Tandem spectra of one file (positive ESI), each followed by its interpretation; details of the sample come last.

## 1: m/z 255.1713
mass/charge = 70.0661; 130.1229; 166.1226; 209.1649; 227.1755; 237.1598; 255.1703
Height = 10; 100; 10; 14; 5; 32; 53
ann = C4H8N+ (loss of C9H15NO3); C7H16NO+ (loss of C6H7NO2); C10H16NO+ (loss of C3H7NO2); C12H21N2O+ (loss of CH2O2); C12H23N2O2+ (loss of CO); C13H21N2O2+ (loss of H2O); C13H23N2O3+ (precursor)
Which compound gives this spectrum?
Ion C13H23N2O3+, likely [M+H]+ of C13H22N2O3; structure open. Class: Carboxylic acids and derivatives. Confidence 0.78. Retention time: 1203 s.

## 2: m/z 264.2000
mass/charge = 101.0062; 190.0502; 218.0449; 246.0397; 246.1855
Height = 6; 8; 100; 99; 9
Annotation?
Unassigned. Retention time: 1203 s.

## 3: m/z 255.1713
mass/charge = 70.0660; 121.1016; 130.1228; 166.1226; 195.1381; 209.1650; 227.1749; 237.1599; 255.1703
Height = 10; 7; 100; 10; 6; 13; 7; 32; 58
ann = C4H8N+ (loss of C9H15NO3); C9H13+ (loss of C4H10N2O3); C7H16NO+ (loss of C6H7NO2); C10H16NO+ (loss of C3H7NO2); C12H19O2+ (loss of CH4N2O); C12H21N2O+ (loss of CH2O2); C12H23N2O2+ (loss of CO); C13H21N2O2+ (loss of H2O); C13H23N2O3+ (precursor)
Which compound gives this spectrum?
Ion C13H23N2O3+, likely [M+H]+ of C13H22N2O3; structure open. Class: Carboxylic acids and derivatives. Confidence 0.78. Retention time: 1207 s.

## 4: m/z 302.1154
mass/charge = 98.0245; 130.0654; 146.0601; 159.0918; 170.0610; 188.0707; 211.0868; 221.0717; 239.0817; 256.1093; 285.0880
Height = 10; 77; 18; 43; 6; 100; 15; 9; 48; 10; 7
ann = C4H4NO2+; C9H8N+ (loss of C6H8N2O4); C9H8NO+ (loss of C6H8N2O3); C10H11N2+ (loss of C5H5NO4); C11H8NO+ (loss of C4H8N2O3); C11H10NO2+ (loss of C4H6N2O2); C13H11N2O+ (loss of C2H5NO3); C14H9N2O+ (loss of CH7NO3); C14H11N2O2+ (loss of CH5NO2); C14H14N3O2+ (loss of CH2O2); C15H13N2O4+ (loss of NH3)
Annotation?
Ion C15H16N3O4+, likely [M+H]+ of C15H15N3O4; structure open. Class: Carboxylic acids and derivatives. Confidence 1.00. Retention time: 1207 s.

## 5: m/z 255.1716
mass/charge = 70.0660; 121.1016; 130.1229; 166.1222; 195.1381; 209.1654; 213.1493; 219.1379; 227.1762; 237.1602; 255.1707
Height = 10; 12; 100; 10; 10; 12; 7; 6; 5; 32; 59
ann = C4H8N+ (loss of C9H15NO3); C9H13+ (loss of C4H10N2O3); C7H16NO+ (loss of C6H7NO2); C10H16NO+ (loss of C3H7NO2); C12H19O2+ (loss of CH4N2O); C12H21N2O+ (loss of CH2O2); C12H21O3+ (loss of CH2N2); -; C12H23N2O2+ (loss of CO); C13H21N2O2+ (loss of H2O); C13H23N2O3+ (precursor)
Which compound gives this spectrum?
Ion C13H23N2O3+, likely [M+H]+ of C13H22N2O3; structure open. Class: Carboxylic acids and derivatives. Confidence 0.76. Retention time: 1208 s.

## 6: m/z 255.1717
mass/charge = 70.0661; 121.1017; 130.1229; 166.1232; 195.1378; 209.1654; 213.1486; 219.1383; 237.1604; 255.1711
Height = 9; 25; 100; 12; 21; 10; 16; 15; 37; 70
ann = C4H8N+ (loss of C9H15NO3); C9H13+ (loss of C4H10N2O3); C7H16NO+ (loss of C6H7NO2); C10H16NO+ (loss of C3H7NO2); C12H19O2+ (loss of CH4N2O); C12H21N2O+ (loss of CH2O2); C12H21O3+ (loss of CH2N2); -; C13H21N2O2+ (loss of H2O); C13H23N2O3+ (precursor)
Which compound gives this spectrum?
Ion C13H23N2O3+, likely [M+H]+ of C13H22N2O3; structure open. Confidence 0.85. Retention time: 1210 s.

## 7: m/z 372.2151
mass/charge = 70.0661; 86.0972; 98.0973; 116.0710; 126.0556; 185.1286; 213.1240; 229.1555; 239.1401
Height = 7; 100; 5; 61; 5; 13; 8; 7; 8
ann = C4H8N+; C5H12N+; C6H12N+; C5H10NO2+; C6H8NO2+; C9H17N2O2+ (loss of C8H13NO4); C10H17N2O3+ (loss of C7H13NO3); C11H21N2O3+ (loss of C6H9NO3); C12H19N2O3+ (loss of C5H11NO3)
What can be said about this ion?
Ion C17H30N3O6+, likely [M+H]+ of C17H29N3O6; structure open. Class: Carboxylic acids and derivatives. Confidence 0.98. Retention time: 1212 s.

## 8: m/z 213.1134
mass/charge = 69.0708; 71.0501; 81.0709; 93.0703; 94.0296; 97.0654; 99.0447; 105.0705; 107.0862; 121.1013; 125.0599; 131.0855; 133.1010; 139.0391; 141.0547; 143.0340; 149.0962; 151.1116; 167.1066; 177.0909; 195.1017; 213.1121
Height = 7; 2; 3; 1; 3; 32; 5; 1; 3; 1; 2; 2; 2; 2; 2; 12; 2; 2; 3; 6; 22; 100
ann = C5H9+ (loss of C6H8O4); C4H7O+ (loss of C7H10O3); C6H9+ (loss of C5H8O4); C7H9+ (loss of C4H8O4); -; C6H9O+ (loss of C5H8O3); C5H7O2+ (loss of C6H10O2); C8H9+ (loss of C3H8O4); C8H11+ (loss of C3H6O4); C9H13+ (loss of C2H4O4); C7H9O2+ (loss of C4H8O2); C10H11+ (loss of CH6O4); C10H13+ (loss of CH4O4); C7H7O3+ (loss of C4H10O); C7H9O3+ (loss of C4H8O); C6H7O4+ (loss of C5H10); C10H13O+ (loss of CH2O2 + H2O); C10H15O+ (loss of CH2O3); C10H15O2+ (loss of CH2O2); C11H13O2+ (loss of 2 H2O); C11H15O3+ (loss of H2O); C11H17O4+ (precursor)
Best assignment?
Ion C11H17O4+, likely [M+H]+ of C11H16O4; structure open. Confidence 0.95. Retention time: 1213 s.

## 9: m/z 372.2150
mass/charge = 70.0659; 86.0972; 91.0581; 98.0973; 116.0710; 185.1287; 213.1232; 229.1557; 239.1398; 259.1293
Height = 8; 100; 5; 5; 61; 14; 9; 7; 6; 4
ann = C4H8N+; C5H12N+; -; C6H12N+; C5H10NO2+; C9H17N2O2+ (loss of C8H13NO4); C10H17N2O3+ (loss of C7H13NO3); C11H21N2O3+ (loss of C6H9NO3); C12H19N2O3+ (loss of C5H11NO3); C11H19N2O5+ (loss of C6H11NO)
Best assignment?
Ion C17H30N3O6+, likely [M+H]+ of C17H29N3O6; structure open. Class: Carboxylic acids and derivatives. Confidence 0.99. Retention time: 1213 s.

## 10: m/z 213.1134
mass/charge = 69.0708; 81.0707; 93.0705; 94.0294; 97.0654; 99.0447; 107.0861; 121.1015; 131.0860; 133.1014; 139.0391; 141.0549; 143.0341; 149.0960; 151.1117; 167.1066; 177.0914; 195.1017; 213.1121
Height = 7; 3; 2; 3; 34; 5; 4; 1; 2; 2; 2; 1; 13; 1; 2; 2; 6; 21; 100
ann = C5H9+ (loss of C6H8O4); C6H9+ (loss of C5H8O4); C7H9+ (loss of C4H8O4); -; C6H9O+ (loss of C5H8O3); C5H7O2+ (loss of C6H10O2); C8H11+ (loss of C3H6O4); C9H13+ (loss of C2H4O4); C10H11+ (loss of CH6O4); C10H13+ (loss of CH4O4); C7H7O3+ (loss of C4H10O); C7H9O3+ (loss of C4H8O); C6H7O4+ (loss of C5H10); C10H13O+ (loss of CH2O2 + H2O); C10H15O+ (loss of CH2O3); C10H15O2+ (loss of CH2O2); C11H13O2+ (loss of 2 H2O); C11H15O3+ (loss of H2O); C11H17O4+ (precursor)
Which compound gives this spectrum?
The ion is C11H17O4+. Confidence 1.00. Retention time: 1215 s.

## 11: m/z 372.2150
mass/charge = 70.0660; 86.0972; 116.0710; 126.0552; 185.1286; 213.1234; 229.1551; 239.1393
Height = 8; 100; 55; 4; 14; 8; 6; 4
ann = C4H8N+; C5H12N+; C5H10NO2+; C6H8NO2+; C9H17N2O2+ (loss of C8H13NO4); C10H17N2O3+ (loss of C7H13NO3); C11H21N2O3+ (loss of C6H9NO3); C12H19N2O3+ (loss of C5H11NO3)
Which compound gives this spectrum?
Ion C17H30N3O6+, likely [M+H]+ of C17H29N3O6; structure open. Class: Carboxylic acids and derivatives. Confidence 0.98. Retention time: 1215 s.

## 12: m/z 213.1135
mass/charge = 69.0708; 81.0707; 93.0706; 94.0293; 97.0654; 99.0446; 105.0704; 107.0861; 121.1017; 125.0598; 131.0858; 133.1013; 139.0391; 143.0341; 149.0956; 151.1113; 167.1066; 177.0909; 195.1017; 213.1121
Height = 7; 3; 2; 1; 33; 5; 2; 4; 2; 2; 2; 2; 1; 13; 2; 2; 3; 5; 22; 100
ann = C5H9+ (loss of C6H8O4); C6H9+ (loss of C5H8O4); C7H9+ (loss of C4H8O4); -; C6H9O+ (loss of C5H8O3); C5H7O2+ (loss of C6H10O2); C8H9+ (loss of C3H8O4); C8H11+ (loss of C3H6O4); C9H13+ (loss of C2H4O4); C7H9O2+ (loss of C4H8O2); C10H11+ (loss of CH6O4); C10H13+ (loss of CH4O4); C7H7O3+ (loss of C4H10O); C6H7O4+ (loss of C5H10); C10H13O+ (loss of CH2O2 + H2O); C10H15O+ (loss of CH2O3); C10H15O2+ (loss of CH2O2); C11H13O2+ (loss of 2 H2O); C11H15O3+ (loss of H2O); C11H17O4+ (precursor)
What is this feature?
Ion C11H17O4+, likely [M+H]+ of C11H16O4; structure open. Confidence 0.95. Retention time: 1216 s.

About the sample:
Species: Streptomyces coelicolor
Instrument: Diones UltiMate 3000
Preparation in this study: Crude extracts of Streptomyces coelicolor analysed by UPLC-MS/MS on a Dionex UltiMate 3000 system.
Title: Streptomyces data August 2019
